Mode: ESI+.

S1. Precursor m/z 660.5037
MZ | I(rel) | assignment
57.071 | 20 | 
60.045 | 112 | C2H6NO+
67.055 | 57 | C5H7+
69.070 | 13 | 
70.066 | 10 | 
71.086 | 14 | 
81.070 | 64 | C6H9+
83.086 | 52 | C6H11+
95.086 | 75 | C7H11+
96.881 | 79 | 
97.102 | 16 | 
109.101 | 51 | C8H13+
200.201 | 263 | C12H26NO+
226.979 | 33 | 
254.283 | 19 | 
266.284 | 215 | C18H36N+
284.294 | 341 | C18H38NO+
302.305 | 58 | C18H40NO2+
448.451 | 71 | 
466.462 | 1000 | C30H60NO2+
466.509 | 11 | 
484.472 | 432 | C30H62NO3+
514.276 | 11 | 
642.491 | 51 | 
Ion C36H70NO9+, likely [M+H]+ of C36H69NO9; structure open. Class: Sphingolipids. Retention time: 804 s.
Structure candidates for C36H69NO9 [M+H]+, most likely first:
  CCCCCCCCCCCCCCCC(O)C(COC1OC(C(=O)O)C(O)C(O)C1O)NC(=O)CCCCCCCCCCC (in silico), p=0.20
  not listed, p=0.80

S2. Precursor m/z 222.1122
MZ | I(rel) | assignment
57.071 | 7 | 
58.066 | 312 | C3H8N+
59.074 | 28 | 
91.055 | 73 | C7H7+
91.057 | 13 | 
116.053 | 12 | 
118.041 | 5 | 
119.049 | 376 | C8H7O+
135.044 | 92 | C8H7O2+ (C4H9NO lost)
149.060 | 7 | 
153.980 | 60 | 
154.988 | 23 | 
155.975 | 26 | 
157.935 | 6 | 
163.039 | 108 | C9H7O3+ (C3H9N lost)
175.962 | 45 | 
176.001 | 7 | 
177.128 | 6 | 
178.123 | 378 | C11H16NO+ (CO2 lost)
180.110 | 6 | 
183.004 | 5 | 
191.009 | 6 | 
198.936 | 7 | 
198.969 | 19 | 
198.978 | 55 | 
216.980 | 10 | 
222.112 | 1000 | precursor
Ion formula C12H16NO3+; adduct and structure open. Retention time: 912 s.
Structure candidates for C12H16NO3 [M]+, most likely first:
  C[N+](C)(C)CC(=O)c1ccc(C(=O)O)cc1 (in silico), p=0.09
  C[N+](C)(C)C(C(=O)O)C(=O)c1ccccc1 (in silico), p=0.07
  not listed, p=0.84

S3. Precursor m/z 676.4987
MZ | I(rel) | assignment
55.055 | 19 | 
60.045 | 108 | C2H6NO+
67.055 | 31 | 
69.070 | 19 | 
70.066 | 19 | 
81.070 | 45 | C6H9+
83.086 | 39 | 
95.086 | 65 | C7H11+
97.101 | 33 | 
109.101 | 26 | 
123.117 | 17 | 
216.195 | 127 | C12H26NO2+
254.283 | 47 | 
266.284 | 231 | C18H36N+
284.294 | 283 | C18H38NO+
302.305 | 19 | 
464.445 | 74 | 
482.456 | 1000 | C30H60NO3+
500.467 | 297 | C30H62NO4+
658.488 | 25 | 
Ion C36H70NO10+, likely [M+H]+ of C36H69NO10; structure open. Retention time: 847 s.
Structure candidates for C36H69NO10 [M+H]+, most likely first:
  CCCCCCCCCCCCCCCC(O)C(COC1OC(C(=O)O)C(O)C(O)C1O)NC(=O)C(O)CCCCCCCCCC (in silico), p=0.19
  not listed, p=0.81

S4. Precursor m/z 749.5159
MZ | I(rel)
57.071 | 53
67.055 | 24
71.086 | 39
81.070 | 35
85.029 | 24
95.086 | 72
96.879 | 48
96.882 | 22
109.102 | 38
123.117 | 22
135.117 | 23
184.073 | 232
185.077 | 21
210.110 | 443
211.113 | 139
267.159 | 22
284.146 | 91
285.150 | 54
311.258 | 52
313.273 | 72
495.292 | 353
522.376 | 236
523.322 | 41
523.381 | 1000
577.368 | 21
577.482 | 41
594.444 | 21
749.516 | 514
Unknown. Retention time: 844 s.

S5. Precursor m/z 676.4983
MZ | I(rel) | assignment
55.055 | 16 | 
57.071 | 13 | 
60.045 | 107 | C2H6NO+
67.055 | 34 | 
69.070 | 27 | 
70.066 | 15 | 
81.070 | 66 | C6H9+
83.086 | 53 | C6H11+
95.086 | 63 | C7H11+
97.102 | 45 | C7H13+
109.101 | 30 | 
111.117 | 11 | 
123.117 | 14 | 
163.148 | 13 | 
216.196 | 126 | C12H26NO2+
254.284 | 34 | 
266.284 | 241 | C18H36N+
284.294 | 263 | C18H38NO+
302.305 | 13 | 
434.435 | 13 | 
464.446 | 83 | C30H58NO2+
482.456 | 1000 | C30H60NO3+
500.467 | 327 | C30H62NO4+
658.488 | 27 | 
Ion C36H70NO10+, likely [M+H]+ of C36H69NO10; structure open. Retention time: 827 s.
Structure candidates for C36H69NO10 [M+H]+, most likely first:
  CCCCCCCCCCCCCCCC(O)C(COC1OC(C(=O)O)C(O)C(O)C1O)NC(=O)C(O)CCCCCCCCCC (in silico), p=0.19
  not listed, p=0.81

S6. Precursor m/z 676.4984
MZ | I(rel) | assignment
55.055 | 12 | 
60.045 | 87 | C2H6NO+
67.055 | 21 | 
69.071 | 20 | 
70.066 | 14 | 
81.070 | 46 | C6H9+
83.086 | 32 | 
95.086 | 56 | C7H11+
97.102 | 30 | 
109.101 | 26 | 
111.117 | 11 | 
123.117 | 10 | 
216.196 | 131 | C12H26NO2+
254.284 | 25 | 
266.284 | 188 | C18H36N+
284.294 | 213 | C18H38NO+
302.305 | 13 | 
464.446 | 65 | 
482.456 | 1000 | C30H60NO3+
500.467 | 339 | C30H62NO4+
658.487 | 38 | 
Ion C36H70NO10+, likely [M+H]+ of C36H69NO10; structure open. Retention time: 814 s.
Structure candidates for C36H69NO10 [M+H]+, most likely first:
  CCCCCCCCCCCCCCCC(O)C(COC1OC(C(=O)O)C(O)C(O)C1O)NC(=O)C(O)CCCCCCCCCC (in silico), p=0.19
  not listed, p=0.81

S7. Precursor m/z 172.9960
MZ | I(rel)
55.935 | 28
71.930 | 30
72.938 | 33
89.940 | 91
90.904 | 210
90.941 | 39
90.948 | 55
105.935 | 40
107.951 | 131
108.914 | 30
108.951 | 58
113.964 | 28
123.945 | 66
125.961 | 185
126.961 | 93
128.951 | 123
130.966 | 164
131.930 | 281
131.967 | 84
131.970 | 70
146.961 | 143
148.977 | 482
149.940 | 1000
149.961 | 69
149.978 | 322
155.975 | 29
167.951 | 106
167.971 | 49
Unknown. Retention time: 864 s.

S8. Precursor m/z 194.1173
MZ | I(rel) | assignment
58.066 | 104 | C3H8N+
104.071 | 6 | 
107.086 | 6 | 
135.044 | 311 | C8H7O2+ (C3H9N lost)
135.117 | 46 | C10H15+ (CHNO2 lost)
149.060 | 51 | C9H9O2+ (C2H7N lost)
166.122 | 7 | 
176.143 | 28 | 
194.117 | 1000 | precursor
Ion formula C11H16NO2+; adduct and structure open. Retention time: 811 s.
Structure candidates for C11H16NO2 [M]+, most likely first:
  (4-carboxyphenyl)methyl-trimethylazanium, C[N+](C)(C)Cc1ccc(C(=O)O)cc1, p=0.30
  not listed, p=0.70

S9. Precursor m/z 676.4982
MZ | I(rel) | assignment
55.055 | 11 | 
57.071 | 10 | 
60.045 | 74 | C2H6NO+
67.055 | 33 | 
69.070 | 25 | 
70.066 | 16 | 
81.070 | 42 | C6H9+
83.086 | 39 | 
95.086 | 61 | C7H11+
96.881 | 13 | 
97.102 | 41 | C7H13+
109.101 | 25 | 
111.117 | 10 | 
123.117 | 11 | 
216.196 | 132 | C12H26NO2+
254.284 | 36 | 
266.284 | 211 | C18H36N+
284.294 | 231 | C18H38NO+
302.306 | 15 | 
464.446 | 79 | C30H58NO2+
482.456 | 1000 | C30H60NO3+
500.467 | 360 | C30H62NO4+
658.488 | 33 | 
676.492 | 18 | 
Ion C36H70NO10+, likely [M+H]+ of C36H69NO10; structure open. Retention time: 840 s.
Structure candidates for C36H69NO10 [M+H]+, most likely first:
  CCCCCCCCCCCCCCCC(O)C(COC1OC(C(=O)O)C(O)C(O)C1O)NC(=O)C(O)CCCCCCCCCC (in silico), p=0.19
  not listed, p=0.81

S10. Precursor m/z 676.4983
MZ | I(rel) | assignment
55.055 | 17 | 
57.071 | 16 | 
60.045 | 115 | C2H6NO+
67.055 | 37 | 
69.070 | 30 | 
70.066 | 15 | 
81.070 | 56 | C6H9+
83.086 | 39 | 
95.086 | 57 | C7H11+
96.879 | 27 | 
97.102 | 35 | 
109.101 | 38 | 
111.117 | 12 | 
123.117 | 13 | 
163.148 | 13 | 
216.196 | 153 | C12H26NO2+
254.284 | 43 | C17H36N+
258.206 | 11 | 
266.284 | 256 | C18H36N+
284.294 | 307 | C18H38NO+
302.305 | 14 | 
464.446 | 72 | C30H58NO2+
482.456 | 1000 | C30H60NO3+
500.467 | 235 | C30H62NO4+
658.487 | 23 | 
Ion C36H70NO10+, likely [M+H]+ of C36H69NO10; structure open. Retention time: 808 s.
Structure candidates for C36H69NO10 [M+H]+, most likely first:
  CCCCCCCCCCCCCCCC(O)C(COC1OC(C(=O)O)C(O)C(O)C1O)NC(=O)C(O)CCCCCCCCCC (in silico), p=0.19
  not listed, p=0.81

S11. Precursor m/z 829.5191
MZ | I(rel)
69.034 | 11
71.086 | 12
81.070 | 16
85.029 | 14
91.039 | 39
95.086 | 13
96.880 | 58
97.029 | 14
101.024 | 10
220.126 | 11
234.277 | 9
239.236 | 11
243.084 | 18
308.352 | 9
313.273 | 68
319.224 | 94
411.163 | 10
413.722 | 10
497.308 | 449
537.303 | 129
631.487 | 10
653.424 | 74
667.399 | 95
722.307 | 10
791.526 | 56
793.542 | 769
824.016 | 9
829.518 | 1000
No annotation. Retention time: 787 s.

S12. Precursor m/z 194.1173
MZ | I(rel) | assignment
58.066 | 115 | C3H8N+
135.044 | 322 | C8H7O2+ (C3H9N lost)
135.117 | 7 | 
194.117 | 1000 | precursor
Ion C11H16NO2+, likely [M+H]+ of C11H15NO2; structure open. Retention time: 836 s.
Structure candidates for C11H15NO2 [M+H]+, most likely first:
  1,3-Benzodioxolylbutanamine, CCC(N)Cc1ccc2c(c1)OCO2, p=0.14
  3-[[ethyl(methyl)amino]methyl]benzoic acid, CCN(C)Cc1cccc(C(=O)O)c1, p=0.05
  not listed, p=0.81

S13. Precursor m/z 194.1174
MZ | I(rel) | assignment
58.066 | 105 | C3H8N+
96.881 | 6 | 
135.044 | 340 | C8H7O2+ (C3H9N lost)
135.117 | 53 | C10H15+ (CHNO2 lost)
149.060 | 57 | C9H9O2+ (C2H7N lost)
166.123 | 6 | 
176.143 | 23 | 
194.117 | 1000 | precursor
Ion formula C11H16NO2+; adduct and structure open. Retention time: 804 s.
Structure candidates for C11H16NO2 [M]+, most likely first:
  (4-carboxyphenyl)methyl-trimethylazanium, C[N+](C)(C)Cc1ccc(C(=O)O)cc1, p=0.30
  not listed, p=0.70

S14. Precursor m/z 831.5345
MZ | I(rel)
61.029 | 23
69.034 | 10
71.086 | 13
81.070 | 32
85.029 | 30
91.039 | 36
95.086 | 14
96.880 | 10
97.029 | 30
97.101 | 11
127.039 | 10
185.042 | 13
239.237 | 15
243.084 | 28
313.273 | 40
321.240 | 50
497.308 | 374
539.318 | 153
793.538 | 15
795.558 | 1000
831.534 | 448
Not annotated. Retention time: 808 s.

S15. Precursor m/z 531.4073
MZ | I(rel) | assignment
55.019 | 35 | 
57.071 | 239 | 
58.996 | 20 | 
69.071 | 41 | 
71.086 | 210 | C5H11+
73.029 | 208 | C3H5O2+
77.006 | 41 | C2H5OS+
83.086 | 34 | C6H11+
85.102 | 147 | C6H13+
97.102 | 88 | C7H13+
99.117 | 22 | C7H15+
105.001 | 1000 | C3H5O2S+
111.117 | 65 | C8H15+
123.011 | 71 | C3H7O3S+
125.133 | 17 | C9H17+
146.027 | 18 | 
273.188 | 34 | 
291.199 | 28 | C15H31O3S+
345.209 | 88 | 
Level 3: C30H58O5S | [M+H]+ | CCCCCCCCCCCCOC(=O)CCSCCC(=O)OCCCCCCC(O)CCCCC or isomer Chain, branch and double-bond positions are not determined. Belongs to Organic acids and derivatives > Carboxylic acids and derivatives. Retention time: 799 s.

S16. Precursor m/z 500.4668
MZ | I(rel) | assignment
55.055 | 17 | 
57.071 | 21 | 
60.045 | 127 | C2H6NO+
67.055 | 39 | 
69.071 | 46 | C5H9+
70.066 | 25 | 
81.070 | 83 | C6H9+
83.086 | 54 | C6H11+
95.086 | 67 | C7H11+
96.879 | 20 | 
97.102 | 48 | C7H13+
109.101 | 58 | C8H13+
111.117 | 21 | 
123.117 | 17 | 
163.148 | 17 | 
216.196 | 130 | C12H26NO2+
254.284 | 53 | C17H36N+
266.284 | 277 | C18H36N+
284.294 | 295 | C18H38NO+
302.305 | 26 | 
434.435 | 15 | 
464.446 | 71 | C30H58NO2+ (2 H2O lost)
482.456 | 1000 | C30H60NO3+ (H2O lost)
500.466 | 61 | precursor
Ion formula C30H62NO4+; adduct and structure open. Class: Sphingolipids. Retention time: 799 s.

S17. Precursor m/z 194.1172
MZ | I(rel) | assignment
58.066 | 116 | C3H8N+
135.044 | 327 | C8H7O2+ (C3H9N lost)
135.117 | 23 | C10H15+ (CHNO2 lost)
149.060 | 33 | C9H9O2+ (C2H7N lost)
166.122 | 12 | 
176.143 | 13 | 
194.117 | 1000 | precursor
Ion formula C11H16NO2+; adduct and structure open. Retention time: 824 s.
Structure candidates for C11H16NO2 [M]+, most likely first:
  (4-carboxyphenyl)methyl-trimethylazanium, C[N+](C)(C)Cc1ccc(C(=O)O)cc1, p=0.30
  not listed, p=0.70

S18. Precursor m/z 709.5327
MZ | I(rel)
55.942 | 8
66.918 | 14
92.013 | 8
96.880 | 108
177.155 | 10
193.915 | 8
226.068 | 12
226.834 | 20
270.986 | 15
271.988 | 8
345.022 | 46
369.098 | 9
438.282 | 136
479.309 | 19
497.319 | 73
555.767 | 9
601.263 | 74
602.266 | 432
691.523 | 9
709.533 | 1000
Not annotated. Retention time: 795 s.

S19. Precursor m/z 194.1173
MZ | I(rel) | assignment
58.066 | 122 | C3H8N+
135.044 | 346 | C8H7O2+ (C3H9N lost)
135.117 | 10 | 
149.060 | 9 | 
176.143 | 5 | 
194.117 | 1000 | precursor
Ion C11H16NO2+, likely [M+H]+ of C11H15NO2; structure open. Retention time: 830 s.
Structure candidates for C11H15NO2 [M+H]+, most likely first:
  1,3-Benzodioxolylbutanamine, CCC(N)Cc1ccc2c(c1)OCO2, p=0.14
  not listed, p=0.86

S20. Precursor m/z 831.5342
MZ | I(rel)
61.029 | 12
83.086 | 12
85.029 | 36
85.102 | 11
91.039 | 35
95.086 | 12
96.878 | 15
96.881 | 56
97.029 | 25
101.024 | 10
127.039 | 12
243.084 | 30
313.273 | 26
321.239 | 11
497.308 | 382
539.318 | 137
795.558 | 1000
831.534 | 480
Unassigned. Retention time: 821 s.

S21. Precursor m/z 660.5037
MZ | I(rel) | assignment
57.071 | 26 | 
60.045 | 123 | C2H6NO+
67.055 | 36 | 
69.070 | 33 | 
70.066 | 32 | 
71.086 | 29 | 
81.070 | 67 | C6H9+
83.086 | 26 | 
95.086 | 73 | C7H11+
96.881 | 54 | 
97.101 | 34 | 
109.102 | 43 | C8H13+
111.117 | 12 | 
123.117 | 19 | 
200.201 | 214 | C12H26NO+
254.284 | 26 | 
266.284 | 187 | C18H36N+
284.294 | 337 | 
302.305 | 74 | 
448.451 | 53 | C30H58NO+
466.461 | 1000 | C30H60NO2+
484.472 | 366 | C30H62NO3+
642.494 | 44 | C36H68NO8+ (H2O lost)
Ion C36H70NO9+, likely [M+H]+ of C36H69NO9; structure open. Class: Sphingolipids. Retention time: 797 s.
Structure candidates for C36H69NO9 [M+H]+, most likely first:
  CCCCCCCCCCCCCCCC(O)C(COC1OC(C(=O)O)C(O)C(O)C1O)NC(=O)CCCCCCCCCCC (in silico), p=0.20
  not listed, p=0.80

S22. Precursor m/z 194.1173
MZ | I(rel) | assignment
58.066 | 104 | C3H8N+
93.070 | 5 | 
96.880 | 7 | 
104.071 | 5 | 
107.086 | 5 | 
135.044 | 320 | C8H7O2+ (C3H9N lost)
135.117 | 61 | C10H15+ (CHNO2 lost)
149.060 | 56 | C9H9O2+ (C2H7N lost)
166.122 | 9 | 
176.143 | 27 | 
194.117 | 1000 | precursor
Ion formula C11H16NO2+; adduct and structure open. Retention time: 794 s.
Structure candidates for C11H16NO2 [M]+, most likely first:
  (4-carboxyphenyl)methyl-trimethylazanium, C[N+](C)(C)Cc1ccc(C(=O)O)cc1, p=0.30
  not listed, p=0.70

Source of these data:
Source given for the study: environmental samples
Acquired on: QExactive+
Material: seawater DOM extract (SPE PPL) mixed with algal extract
Treatment: algal extract only
Title: DOM LCMS Interlab Ring Trial - Lab 9
MassIVE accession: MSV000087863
